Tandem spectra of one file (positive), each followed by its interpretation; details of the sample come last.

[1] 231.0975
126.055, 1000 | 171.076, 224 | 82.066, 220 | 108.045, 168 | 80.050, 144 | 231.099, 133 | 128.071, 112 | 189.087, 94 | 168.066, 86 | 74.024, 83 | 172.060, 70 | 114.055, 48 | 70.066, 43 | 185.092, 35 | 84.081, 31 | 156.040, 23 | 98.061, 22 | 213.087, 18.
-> C9H15N2O5+; most likely C9H14N2O5 as [M+H]+. No structure assigned. Likely class: Carboxylic acids and derivatives. RT 2.3 min.
Peaks:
- 70.066 C4H8N+ loss of C5H7NO5
- 74.024 C2H4NO2+ loss of C7H11NO3
- 80.050 C5H6N+ loss of C4H9NO5
- 82.066 C5H8N+ loss of C4H7NO5
- 108.045 C6H6NO+ loss of C3H9NO4
- 114.055 C5H8NO2+ loss of C4H7NO3
- 126.055 C6H8NO2+ loss of C3H7NO3
- 128.071 C6H10NO2+ loss of C3H5NO3
- 168.066 C8H10NO3+ loss of CH5NO2
- 171.076 C7H11N2O3+ loss of C2H4O2
- 172.060 C7H10NO4+ loss of C2H5NO
- 189.087 C7H13N2O4+ loss of C2H2O
- 231.099 C9H15N2O5+ (precursor)

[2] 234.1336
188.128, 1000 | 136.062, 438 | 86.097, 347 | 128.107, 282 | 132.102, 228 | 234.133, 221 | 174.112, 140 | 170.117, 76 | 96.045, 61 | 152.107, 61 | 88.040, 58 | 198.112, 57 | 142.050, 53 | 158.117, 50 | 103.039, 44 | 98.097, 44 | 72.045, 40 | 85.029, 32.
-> C10H20NO5+; most likely C10H19NO5 as [M+H]+. No structure assigned. Likely class: Carboxylic acids and derivatives. RT 2.1 min.
Peaks:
- 72.045 C3H6NO+ loss of C7H14O4
- 86.097 C5H12N+ loss of C5H8O5
- 88.040 C3H6NO2+ loss of C7H14O3
- 96.045 C5H6NO+ loss of C5H14O4
- 98.097 C6H12N+ loss of C4H8O5
- 103.039 C4H7O3+ loss of C6H13NO2
- 128.107 C7H14NO+ loss of C3H6O4
- 132.102 C6H14NO2+ loss of C4H6O3
- 152.107 C9H14NO+ loss of CH6O4
- 158.117 C8H16NO2+ loss of C2H4O3
- 170.117 C9H16NO2+ loss of CH2O2 + H2O
- 174.112 C8H16NO3+ loss of C2H4O2
- 188.128 C9H18NO3+ loss of CH2O2
- 198.112 C10H16NO3+ loss of 2 H2O
- 234.133 C10H20NO5+ (precursor)
Ranked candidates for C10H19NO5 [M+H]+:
- CC(C)CC(NCC(O)CC(=O)O)C(=O)O (in silico) (0.16)
- CC(C)CC(NCCC(O)C(=O)O)C(=O)O (0.11)
- not listed (0.73)

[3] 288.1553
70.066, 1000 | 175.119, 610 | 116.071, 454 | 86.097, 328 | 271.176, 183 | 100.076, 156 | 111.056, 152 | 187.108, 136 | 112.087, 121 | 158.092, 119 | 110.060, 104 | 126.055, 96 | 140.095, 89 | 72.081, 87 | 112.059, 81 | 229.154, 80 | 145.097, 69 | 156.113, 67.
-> C12H22N3O5+; most likely C12H21N3O5 as [M+H]+. No structure assigned. RT 1.8 min.
Peaks:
- 70.066 C4H8N+
- 72.081 C4H10N+
- 86.097 C5H12N+
- 100.076 C5H10NO+ loss of C7H12N2O4
- 110.060 C6H8NO+ loss of C6H14N2O4
- 111.056 C5H7N2O+ loss of C7H15NO4
- 112.087 C5H10N3+ loss of C7H12O5
- 116.071 C5H10NO2+ loss of C7H12N2O3
- 126.055 C6H8NO2+ loss of C6H14N2O3
- 145.097 C6H13N2O2+ loss of C6H9NO3
- 156.113 C7H14N3O+ loss of C5H8O4
- 158.092 C6H12N3O2+ loss of C6H10O3
- 187.108 C8H15N2O3+ loss of C4H7NO2

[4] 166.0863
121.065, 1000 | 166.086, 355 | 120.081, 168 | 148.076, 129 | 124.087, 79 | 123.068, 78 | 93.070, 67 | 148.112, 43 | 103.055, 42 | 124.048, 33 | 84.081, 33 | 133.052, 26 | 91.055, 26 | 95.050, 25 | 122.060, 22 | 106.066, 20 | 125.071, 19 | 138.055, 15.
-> C9H12NO2+; most likely C9H11NO2 as [M+H]+. No structure assigned. RT 2.3 min.
Peaks:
- 93.070 C7H9+ loss of C2H3NO2
- 103.055 C8H7+ loss of CH5NO2
- 120.081 C8H10N+ loss of CH2O2
- 121.065 C8H9O+ loss of CH3NO
- 148.076 C9H10NO+ loss of H2O
- 166.086 C9H12NO2+ (precursor)

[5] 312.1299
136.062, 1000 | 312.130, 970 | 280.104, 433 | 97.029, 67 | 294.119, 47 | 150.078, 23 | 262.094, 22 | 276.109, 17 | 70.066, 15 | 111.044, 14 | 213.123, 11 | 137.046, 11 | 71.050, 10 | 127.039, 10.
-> C12H18N5O5+; most likely C12H17N5O5 as [M+H]+. No structure assigned. RT 2.0 min.
Peaks:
- 97.029 C5H5O2+
- 136.062 C5H6N5+ loss of C7H12O5
- 280.104 C11H14N5O4+ loss of CH4O
- 312.130 C12H18N5O5+ (precursor)

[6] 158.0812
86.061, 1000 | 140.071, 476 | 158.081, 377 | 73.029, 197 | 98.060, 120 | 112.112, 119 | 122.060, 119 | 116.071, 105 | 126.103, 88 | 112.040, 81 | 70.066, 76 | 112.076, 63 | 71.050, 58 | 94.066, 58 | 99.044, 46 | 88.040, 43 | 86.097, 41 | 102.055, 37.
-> Ion formula C7H12NO3+; adduct and structure open. May be an in-source fragment. RT 1.9 min.
Peaks:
- 70.066 C4H8N+ loss of C3H4O3
- 71.050 C4H7O+ loss of C3H5NO2
- 73.029 C3H5O2+ loss of C4H7NO
- 86.061 C4H8NO+ loss of C3H4O2
- 86.097 C5H12N+ loss of C2O3
- 88.040 C3H6NO2+ loss of C4H6O
- 94.066 C6H8N+ loss of CH2O2 + H2O
- 98.060 C5H8NO+ loss of C2H4O2
- 99.044 C5H7O2+ loss of C2H5NO
- 112.040 C5H6NO2+ loss of C2H6O
- 112.076 C6H10NO+ loss of CH2O2
- 116.071 C5H10NO2+ loss of C2H2O
- 122.060 C7H8NO+ loss of 2 H2O
- 140.071 C7H10NO2+ loss of H2O
- 158.081 C7H12NO3+ (precursor)

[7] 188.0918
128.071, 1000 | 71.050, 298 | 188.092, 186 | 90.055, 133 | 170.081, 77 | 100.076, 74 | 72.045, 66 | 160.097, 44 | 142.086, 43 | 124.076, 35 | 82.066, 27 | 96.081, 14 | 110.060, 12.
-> C8H14NO4+; most likely C8H13NO4 as [M+H]+. No structure assigned. RT 2.2 min.
Peaks:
- 71.050 C4H7O+ loss of C4H7NO3
- 72.045 C3H6NO+ loss of C5H8O3
- 90.055 C3H8NO2+ loss of C5H6O2
- 100.076 C5H10NO+ loss of C3H4O3
- 128.071 C6H10NO2+ loss of C2H4O2
- 142.086 C7H12NO2+ loss of CH2O2
- 160.097 C7H14NO3+ loss of CO
- 170.081 C8H12NO3+ loss of H2O
- 188.092 C8H14NO4+ (precursor)

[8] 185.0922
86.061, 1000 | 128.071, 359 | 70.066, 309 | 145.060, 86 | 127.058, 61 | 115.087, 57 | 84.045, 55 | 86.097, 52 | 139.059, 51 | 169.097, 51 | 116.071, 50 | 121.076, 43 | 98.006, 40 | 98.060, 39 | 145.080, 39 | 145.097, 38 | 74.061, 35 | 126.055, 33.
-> Ion formula C8H13N2O3+; adduct and structure open. RT 2.3 min.
Peaks:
- 70.066 C4H8N+ loss of C4H5NO3
- 84.045 C4H6NO+ loss of C4H7NO2
- 86.061 C4H8NO+ loss of C4H5NO2
- 86.097 C5H12N+ loss of C3HNO3
- 115.087 C5H11N2O+ loss of C3H2O2
- 116.071 C5H10NO2+ loss of C3H3NO
- 121.076 C7H9N2+ loss of CH2O2 + H2O
- 128.071 C6H10NO2+ loss of C2H3NO
- 145.060 C5H9N2O3+ loss of C3H4

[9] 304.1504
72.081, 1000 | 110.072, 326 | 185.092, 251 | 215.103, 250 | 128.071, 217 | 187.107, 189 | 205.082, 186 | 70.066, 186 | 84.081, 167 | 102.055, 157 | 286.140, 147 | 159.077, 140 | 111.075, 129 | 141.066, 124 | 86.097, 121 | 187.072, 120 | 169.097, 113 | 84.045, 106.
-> C12H22N3O6+; most likely C12H21N3O6 as [M+H]+. No structure assigned. RT 2.0 min.
Peaks:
- 70.066 C4H8N+
- 72.081 C4H10N+
- 84.045 C4H6NO+
- 84.081 C5H10N+
- 86.097 C5H12N+
- 102.055 C4H8NO2+
- 110.072 C5H8N3+ loss of C7H14O6
- 128.071 C6H10NO2+ loss of C6H12N2O4
- 141.066 C6H9N2O2+ loss of C6H13NO4
- 159.077 C6H11N2O3+ loss of C6H11NO3
- 169.097 C8H13N2O2+ loss of C4H9NO4
- 185.092 C8H13N2O3+ loss of C4H9NO3
- 187.072 C7H11N2O4+ loss of C5H11NO2
- 205.082 C7H13N2O5+ loss of C5H9NO
- 215.103 C9H15N2O4+ loss of C3H7NO2
- 286.140 C12H20N3O5+ loss of H2O

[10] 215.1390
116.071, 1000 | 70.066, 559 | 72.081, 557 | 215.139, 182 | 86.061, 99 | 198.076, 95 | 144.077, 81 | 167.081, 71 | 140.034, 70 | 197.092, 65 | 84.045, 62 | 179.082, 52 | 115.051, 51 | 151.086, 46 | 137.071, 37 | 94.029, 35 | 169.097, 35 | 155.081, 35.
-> C10H19N2O3+; most likely C10H18N2O3 as [M+H]+. No structure assigned. Likely class: Carboxylic acids and derivatives. RT 2.2 min.
Peaks:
- 70.066 C4H8N+ loss of C6H11NO3
- 72.081 C4H10N+ loss of C6H9NO3
- 84.045 C4H6NO+ loss of C6H13NO2
- 86.061 C4H8NO+ loss of C6H11NO2
- 115.051 C4H7N2O2+ loss of C6H12O
- 116.071 C5H10NO2+ loss of C5H9NO
- 151.086 C8H11N2O+ loss of C2H8O2
- 167.081 C8H11N2O2+ loss of C2H8O
- 215.139 C10H19N2O3+ (precursor)

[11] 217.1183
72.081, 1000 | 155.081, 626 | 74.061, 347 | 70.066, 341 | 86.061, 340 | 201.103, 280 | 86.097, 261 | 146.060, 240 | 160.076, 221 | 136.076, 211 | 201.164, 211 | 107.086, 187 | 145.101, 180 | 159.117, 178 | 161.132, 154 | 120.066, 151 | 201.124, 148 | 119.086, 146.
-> C9H17N2O4+; most likely C9H16N2O4 as [M+H]+. No structure assigned. RT 2.0 min.
Peaks:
- 70.066 C4H8N+ loss of C5H9NO4
- 72.081 C4H10N+ loss of C5H7NO4
- 74.061 C3H8NO+ loss of C6H9NO3
- 86.061 C4H8NO+ loss of C5H9NO3
- 86.097 C5H12N+ loss of C4H5NO4
- 107.086 C8H11+ loss of CH6N2O4
- 120.066 C4H10NO3+ loss of C5H7NO
- 136.076 C8H10NO+ loss of CH7NO3
- 146.060 C9H8NO+ loss of H9NO3
- 155.081 C7H11N2O2+ loss of C2H6O2

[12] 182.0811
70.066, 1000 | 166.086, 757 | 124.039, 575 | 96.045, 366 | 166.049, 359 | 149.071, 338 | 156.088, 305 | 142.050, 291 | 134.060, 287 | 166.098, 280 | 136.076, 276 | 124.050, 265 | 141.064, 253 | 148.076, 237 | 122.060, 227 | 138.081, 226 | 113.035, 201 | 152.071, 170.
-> Ion formula C9H12NO3+; adduct and structure open. RT 1.8 min.
Peaks:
- 70.066 C4H8N+ loss of C5H4O3
- 96.045 C5H6NO+ loss of C4H6O2
- 122.060 C7H8NO+ loss of C2H4O2
- 124.039 C6H6NO2+ loss of C3H6O
- 134.060 C8H8NO+ loss of CH4O2
- 136.076 C8H10NO+ loss of CH2O2
- 142.050 C6H8NO3+ loss of C3H4
- 152.071 C8H10NO2+ loss of CH2O
- 166.049 C8H8NO3+ loss of CH4

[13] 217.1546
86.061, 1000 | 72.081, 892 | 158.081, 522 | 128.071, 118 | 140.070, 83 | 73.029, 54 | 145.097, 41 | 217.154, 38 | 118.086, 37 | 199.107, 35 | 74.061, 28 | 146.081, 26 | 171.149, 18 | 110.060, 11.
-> C10H21N2O3+; most likely C10H20N2O3 as [M+H]+. No structure assigned. Likely class: Carboxylic acids and derivatives. RT 2.2 min.
Peaks:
- 72.081 C4H10N+ loss of C6H11NO3
- 73.029 C3H5O2+ loss of C7H16N2O
- 86.061 C4H8NO+ loss of C6H13NO2
- 128.071 C6H10NO2+ loss of C4H11NO
- 140.070 C7H10NO2+ loss of C3H11NO
- 145.097 C6H13N2O2+ loss of C4H8O
- 158.081 C7H12NO3+ loss of C3H9N
- 217.154 C10H21N2O3+ (precursor)

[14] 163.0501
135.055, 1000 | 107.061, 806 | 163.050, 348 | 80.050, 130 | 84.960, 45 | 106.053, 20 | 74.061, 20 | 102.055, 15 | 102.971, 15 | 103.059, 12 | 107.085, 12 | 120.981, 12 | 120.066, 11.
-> Ion formula C8H7N2O2+; adduct and structure open. RT 1.9 min.
Peaks:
- 80.050 C5H6N+ loss of C3HNO2
- 107.061 C6H7N2+ loss of C2O2
- 135.055 C7H7N2O+ loss of CO
- 163.050 C8H7N2O2+ (precursor)

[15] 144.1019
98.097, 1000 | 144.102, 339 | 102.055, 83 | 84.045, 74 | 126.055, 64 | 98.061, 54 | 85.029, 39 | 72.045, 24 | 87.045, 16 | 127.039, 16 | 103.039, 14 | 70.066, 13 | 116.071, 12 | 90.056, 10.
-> Ion formula C7H14NO2+; adduct and structure open. RT 1.8 min.
Peaks:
- 84.045 C4H6NO+ loss of C3H8O
- 98.061 C5H8NO+ loss of C2H6O
- 98.097 C6H12N+ loss of CH2O2
- 102.055 C4H8NO2+ loss of C3H6
- 144.102 C7H14NO2+ (precursor)

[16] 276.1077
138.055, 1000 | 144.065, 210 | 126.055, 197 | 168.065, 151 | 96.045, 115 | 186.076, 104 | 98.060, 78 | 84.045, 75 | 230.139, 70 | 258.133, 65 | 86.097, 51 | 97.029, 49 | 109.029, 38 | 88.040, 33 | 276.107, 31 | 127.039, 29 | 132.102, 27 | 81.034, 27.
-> Ion formula C11H18NO7+; adduct and structure open. Likely class: Organooxygen compounds. RT 2.2 min.
Peaks:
- 84.045 C4H6NO+ loss of C7H12O6
- 86.097 C5H12N+ loss of C6H6O7
- 96.045 C5H6NO+ loss of C6H12O6
- 97.029 C5H5O2+ loss of C6H13NO5
- 98.060 C5H8NO+ loss of C6H10O6
- 126.055 C6H8NO2+ loss of C5H10O5
- 138.055 C7H8NO2+ loss of C4H10O5
- 144.065 C6H10NO3+ loss of C5H8O4
- 168.065 C8H10NO3+ loss of C3H8O4
- 186.076 C8H12NO4+ loss of C3H6O3
- 276.107 C11H18NO7+ (precursor)

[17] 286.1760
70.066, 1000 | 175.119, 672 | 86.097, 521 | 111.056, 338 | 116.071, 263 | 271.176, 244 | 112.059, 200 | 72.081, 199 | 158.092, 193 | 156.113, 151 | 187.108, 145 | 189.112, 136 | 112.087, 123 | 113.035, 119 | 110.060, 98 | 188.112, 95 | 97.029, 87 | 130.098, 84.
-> C13H24N3O4+; most likely C13H23N3O4 as [M+H]+. No structure assigned. RT 2.2 min.
Peaks:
- 70.066 C4H8N+
- 72.081 C4H10N+
- 86.097 C5H12N+
- 97.029 C5H5O2+ loss of C8H19N3O2
- 110.060 C6H8NO+ loss of C7H16N2O3
- 111.056 C5H7N2O+ loss of C8H17NO3
- 112.087 C5H10N3+ loss of C8H14O4
- 113.035 C4H5N2O2+ loss of C9H19NO2
- 116.071 C5H10NO2+ loss of C8H14N2O2
- 130.098 C5H12N3O+ loss of C8H12O3
- 156.113 C7H14N3O+ loss of C6H10O3
- 158.092 C6H12N3O2+ loss of C7H12O2
- 187.108 C8H15N2O3+ loss of C5H9NO
- 189.112 C9H17O4+ loss of C4H7N3

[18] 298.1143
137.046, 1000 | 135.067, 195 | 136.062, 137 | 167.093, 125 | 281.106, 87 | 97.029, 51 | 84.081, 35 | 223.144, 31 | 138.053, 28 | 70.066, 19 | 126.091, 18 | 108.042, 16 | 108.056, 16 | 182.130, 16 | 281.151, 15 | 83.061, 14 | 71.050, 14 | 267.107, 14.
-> Ion formula C11H16N5O5+; adduct and structure open. RT 1.8 min.
Peaks:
- 97.029 C5H5O2+
- 135.067 C6H7N4+ loss of C5H9NO5
- 136.062 C5H6N5+ loss of C6H10O5
- 137.046 C5H5N4O+ loss of C6H11NO4

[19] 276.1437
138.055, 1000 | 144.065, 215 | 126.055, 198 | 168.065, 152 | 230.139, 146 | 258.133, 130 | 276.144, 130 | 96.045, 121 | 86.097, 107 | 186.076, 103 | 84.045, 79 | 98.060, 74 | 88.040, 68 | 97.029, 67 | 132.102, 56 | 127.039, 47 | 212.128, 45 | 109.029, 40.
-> Ion formula C12H22NO6+; adduct and structure open. RT 2.1 min.
Peaks:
- 84.045 C4H6NO+ loss of C8H16O5
- 86.097 C5H12N+ loss of C7H10O6
- 88.040 C3H6NO2+ loss of C9H16O4
- 96.045 C5H6NO+ loss of C7H16O5
- 97.029 C5H5O2+ loss of C7H17NO4
- 98.060 C5H8NO+ loss of C7H14O5
- 109.029 C6H5O2+ loss of C6H17NO4
- 126.055 C6H8NO2+ loss of C6H14O4
- 127.039 C6H7O3+ loss of C6H15NO3
- 132.102 C6H14NO2+ loss of C6H8O4
- 138.055 C7H8NO2+ loss of C5H14O4
- 144.065 C6H10NO3+ loss of C6H12O3
- 186.076 C8H12NO4+ loss of C4H10O2
- 212.128 C11H18NO3+ loss of CH2O2 + H2O
- 230.139 C11H20NO4+ loss of CH2O2
- 258.133 C12H20NO5+ loss of H2O
- 276.144 C12H22NO6+ (precursor)
Ranked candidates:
- CC(=O)NC1C(OC2CCC2)OC(CO)C(O)C1O as [M+H]+ (0.18)
- CC(C)CC(NC(C=O)C(O)C(O)C(O)CO)C(=O)O as [M+H-H2O]+ (0.09)
- not listed (0.73)

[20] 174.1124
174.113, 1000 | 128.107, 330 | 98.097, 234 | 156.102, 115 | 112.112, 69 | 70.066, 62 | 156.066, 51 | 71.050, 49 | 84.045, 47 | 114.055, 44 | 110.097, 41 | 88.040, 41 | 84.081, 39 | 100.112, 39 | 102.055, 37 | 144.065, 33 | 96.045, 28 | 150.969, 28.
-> C8H16NO3+; most likely C8H15NO3 as [M+H]+. No structure assigned. RT 2.1 min.
Peaks:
- 70.066 C4H8N+ loss of C4H8O3
- 71.050 C4H7O+ loss of C4H9NO2
- 84.045 C4H6NO+ loss of C4H10O2
- 84.081 C5H10N+ loss of C3H6O3
- 88.040 C3H6NO2+ loss of C5H10O
- 96.045 C5H6NO+ loss of C3H10O2
- 98.097 C6H12N+ loss of C2H4O3
- 100.112 C6H14N+ loss of C2H2O3
- 102.055 C4H8NO2+ loss of C4H8O
- 110.097 C7H12N+ loss of CH2O2 + H2O
- 112.112 C7H14N+ loss of CH2O3
- 114.055 C5H8NO2+ loss of C3H8O
- 128.107 C7H14NO+ loss of CH2O2
- 144.065 C6H10NO3+ loss of C2H6
- 156.102 C8H14NO2+ loss of H2O
- 174.113 C8H16NO3+ (precursor)

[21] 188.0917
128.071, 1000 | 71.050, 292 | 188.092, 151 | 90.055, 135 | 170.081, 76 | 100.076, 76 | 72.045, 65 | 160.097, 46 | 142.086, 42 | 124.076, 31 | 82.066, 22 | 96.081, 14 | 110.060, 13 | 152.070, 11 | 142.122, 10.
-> C8H14NO4+; most likely C8H13NO4 as [M+H]+. No structure assigned. RT 1.8 min.
Peaks:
- 71.050 C4H7O+ loss of C4H7NO3
- 72.045 C3H6NO+ loss of C5H8O3
- 90.055 C3H8NO2+ loss of C5H6O2
- 100.076 C5H10NO+ loss of C3H4O3
- 128.071 C6H10NO2+ loss of C2H4O2
- 142.086 C7H12NO2+ loss of CH2O2
- 160.097 C7H14NO3+ loss of CO
- 170.081 C8H12NO3+ loss of H2O
- 188.092 C8H14NO4+ (precursor)

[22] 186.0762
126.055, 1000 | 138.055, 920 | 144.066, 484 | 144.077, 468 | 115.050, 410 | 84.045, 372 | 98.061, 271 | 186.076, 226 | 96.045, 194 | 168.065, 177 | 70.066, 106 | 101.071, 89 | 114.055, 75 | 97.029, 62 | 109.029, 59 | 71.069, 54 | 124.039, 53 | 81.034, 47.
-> Ion formula C8H12NO4+; adduct and structure open. Likely class: Organooxygen compounds. RT 2.3 min.
Peaks:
- 70.066 C4H8N+ loss of C4H4O4
- 81.034 C5H5O+ loss of C3H7NO3
- 84.045 C4H6NO+ loss of C4H6O3
- 96.045 C5H6NO+ loss of C3H6O3
- 97.029 C5H5O2+ loss of C3H7NO2
- 98.061 C5H8NO+ loss of C3H4O3
- 109.029 C6H5O2+ loss of C2H7NO2
- 114.055 C5H8NO2+ loss of C3H4O2
- 124.039 C6H6NO2+ loss of C2H6O2
- 126.055 C6H8NO2+ loss of C2H4O2
- 138.055 C7H8NO2+ loss of CH4O2
- 144.066 C6H10NO3+ loss of C2H2O
- 168.065 C8H10NO3+ loss of H2O
- 186.076 C8H12NO4+ (precursor)

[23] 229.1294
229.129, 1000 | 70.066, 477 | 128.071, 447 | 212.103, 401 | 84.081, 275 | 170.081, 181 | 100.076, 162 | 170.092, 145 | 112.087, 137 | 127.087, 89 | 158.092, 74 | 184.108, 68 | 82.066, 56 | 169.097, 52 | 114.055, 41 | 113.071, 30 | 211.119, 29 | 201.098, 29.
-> C9H17N4O3+; most likely C9H16N4O3 as [M+H]+. No structure assigned. Likely class: Carboxylic acids and derivatives. RT 1.7 min.
Peaks:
- 70.066 C4H8N+ loss of C5H9N3O3
- 82.066 C5H8N+ loss of C4H9N3O3
- 84.081 C5H10N+ loss of C4H7N3O3
- 100.076 C5H10NO+ loss of C4H7N3O2
- 112.087 C5H10N3+ loss of C4H7NO3
- 113.071 C5H9N2O+ loss of C4H8N2O2
- 114.055 C5H8NO2+ loss of C4H9N3O
- 127.087 C6H11N2O+ loss of C3H6N2O2
- 128.071 C6H10NO2+ loss of C3H7N3O
- 158.092 C6H12N3O2+ loss of C3H5NO
- 169.097 C8H13N2O2+ loss of CH4N2O
- 170.081 C8H12NO3+ loss of CH5N3
- 170.092 C7H12N3O2+ loss of C2H5NO
- 184.108 C8H14N3O2+ loss of CH3NO
- 201.098 C7H13N4O3+ loss of C2H4
- 211.119 C9H15N4O2+ loss of H2O
- 212.103 C9H14N3O3+ loss of NH3
- 229.129 C9H17N4O3+ (precursor)

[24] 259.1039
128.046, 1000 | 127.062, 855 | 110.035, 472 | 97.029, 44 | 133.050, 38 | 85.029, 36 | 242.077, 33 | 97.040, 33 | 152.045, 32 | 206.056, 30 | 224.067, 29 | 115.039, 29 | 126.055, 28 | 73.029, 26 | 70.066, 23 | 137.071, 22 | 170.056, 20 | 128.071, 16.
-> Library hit: Acadesine; C9H14N4O5; [M+H]+; NC(=O)c1ncn(C2OC(CO)C(O)C2O)c1N. A positional isomer or stereoisomer could give the same spectrum. Compound class: Nucleosides, nucleotides, and analogues / Imidazole ribonucleosides and ribonucleotides. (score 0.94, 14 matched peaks). RT 1.9 min.
Peaks:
- 73.029 C3H5O2+ loss of C6H10N4O3
- 85.029 C4H5O2+ loss of C5H10N4O3
- 97.029 C5H5O2+ loss of C4H10N4O3
- 110.035 C4H4N3O+ loss of C5H11NO4
- 115.039 C5H7O3+ loss of C4H8N4O2
- 127.062 C4H7N4O+ (*n1cnc(C(N)=O)c1N)
- 128.046 C4H6N3O2+ loss of C5H9NO3
- 133.050 C5H9O4+ (*C1OC(CO)C(O)C1O)
- 152.045 C6H6N3O2+ loss of C3H9NO3
- 170.056 C6H8N3O3+ loss of C3H7NO2
- 206.056 C9H8N3O3+ loss of 2 H2O + NH3
- 224.067 C9H10N3O4+ loss of H2O + NH3
- 242.077 C9H12N3O5+ loss of NH3

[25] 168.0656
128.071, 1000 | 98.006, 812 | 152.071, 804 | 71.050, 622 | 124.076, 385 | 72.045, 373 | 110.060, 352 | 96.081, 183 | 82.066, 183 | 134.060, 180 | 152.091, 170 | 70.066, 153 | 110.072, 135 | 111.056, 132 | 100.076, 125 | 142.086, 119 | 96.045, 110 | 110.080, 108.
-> Ion formula C8H10NO3+; adduct and structure open. RT 2.2 min.
Peaks:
- 70.066 C4H8N+ loss of C4H2O3
- 71.050 C4H7O+ loss of C4H3NO2
- 72.045 C3H6NO+ loss of C5H4O2
- 82.066 C5H8N+ loss of C3H2O3
- 96.045 C5H6NO+ loss of C3H4O2
- 96.081 C6H10N+ loss of C2O3
- 110.060 C6H8NO+ loss of C2H2O2
- 124.076 C7H10NO+ loss of CO2

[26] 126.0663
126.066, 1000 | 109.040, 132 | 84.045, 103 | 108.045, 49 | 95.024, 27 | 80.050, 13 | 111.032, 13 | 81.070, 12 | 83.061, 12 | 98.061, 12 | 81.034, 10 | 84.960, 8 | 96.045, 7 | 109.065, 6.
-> C5H8N3O+; most likely C5H7N3O as [M+H]+. No structure assigned. Likely class: Diazines. RT 1.8 min.
Peaks:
- 83.061 C4H7N2+ loss of HNCO
- 84.045 C4H6NO+ loss of CH2N2
- 95.024 C4H3N2O+ loss of CH5N
- 109.040 C5H5N2O+ loss of NH3
- 126.066 C5H8N3O+ (precursor)
Ranked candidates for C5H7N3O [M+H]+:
- 1-Methylcytosine, Cn1ccc(N)nc1=O (0.22)
- 3-Methylcytosine, Cn1c(N)ccnc1=O (0.10)
- 2-amino-1-methylpyrimidin-4-one, Cn1ccc(=O)nc1N (0.10)
- 2-amino-4-hydroxy-6-methylpyrimidine, Cc1cc(O)nc(N)n1 (0.07)
- not listed (0.51)

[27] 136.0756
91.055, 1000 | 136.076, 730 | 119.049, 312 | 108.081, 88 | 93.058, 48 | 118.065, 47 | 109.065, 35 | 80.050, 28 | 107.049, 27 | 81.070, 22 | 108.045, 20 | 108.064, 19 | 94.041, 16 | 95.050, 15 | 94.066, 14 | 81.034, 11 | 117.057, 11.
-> Ion formula C8H10NO+; adduct and structure open. RT 1.8 min.
Peaks:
- 91.055 C7H7+ loss of CH3NO
- 108.081 C7H10N+ loss of CO
- 118.065 C8H8N+ loss of H2O
- 119.049 C8H7O+ loss of NH3
- 136.076 C8H10NO+ (precursor)

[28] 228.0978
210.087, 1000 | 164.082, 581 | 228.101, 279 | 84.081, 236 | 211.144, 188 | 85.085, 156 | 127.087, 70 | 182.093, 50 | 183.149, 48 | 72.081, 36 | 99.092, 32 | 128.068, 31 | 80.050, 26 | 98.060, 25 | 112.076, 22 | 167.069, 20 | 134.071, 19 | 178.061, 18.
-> C9H14N3O4+; most likely C9H13N3O4 as [M+H]+. No structure assigned. RT 2.0 min.
Peaks:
- 84.081 C5H10N+ loss of C4H4N2O4
- 127.087 C6H11N2O+ loss of C3H3NO3
- 164.082 C8H10N3O+ loss of CH2O2 + H2O
- 182.093 C8H12N3O2+ loss of CH2O2
- 210.087 C9H12N3O3+ loss of H2O
- 228.101 C9H14N3O4+ (precursor)

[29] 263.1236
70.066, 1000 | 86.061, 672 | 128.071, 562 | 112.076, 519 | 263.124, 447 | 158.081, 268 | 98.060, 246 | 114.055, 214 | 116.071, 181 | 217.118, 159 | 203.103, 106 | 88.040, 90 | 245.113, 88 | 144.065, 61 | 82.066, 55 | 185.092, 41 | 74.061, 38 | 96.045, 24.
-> C10H19N2O6+; most likely C10H18N2O6 as [M+H]+. No structure assigned. Likely class: Carboxylic acids and derivatives. RT 1.9 min.
Peaks:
- 70.066 C4H8N+ loss of C6H11NO6
- 82.066 C5H8N+ loss of C5H11NO6
- 86.061 C4H8NO+ loss of C6H11NO5
- 88.040 C3H6NO2+ loss of C7H13NO4
- 98.060 C5H8NO+ loss of C5H11NO5
- 112.076 C6H10NO+ loss of C4H9NO5
- 114.055 C5H8NO2+ loss of C5H11NO4
- 116.071 C5H10NO2+ loss of C5H9NO4
- 128.071 C6H10NO2+ loss of C4H9NO4
- 144.065 C6H10NO3+ loss of C4H9NO3
- 158.081 C7H12NO3+ loss of C3H7NO3
- 185.092 C8H13N2O3+ loss of C2H6O3
- 203.103 C8H15N2O4+ loss of C2H4O2
- 217.118 C9H17N2O4+ loss of CH2O2
- 245.113 C10H17N2O5+ loss of H2O
- 263.124 C10H19N2O6+ (precursor)

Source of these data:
Instrument: Q Exactive
Extract: ethyl acetate
Run type: medium control
Medium: modified MYM agar
Study: Streptomyces scabiei 87.22 MYMm/YMSm/OBA positive and negative ionization mode
Keywords: plant pathogen Streptomyces scabiei
Accession: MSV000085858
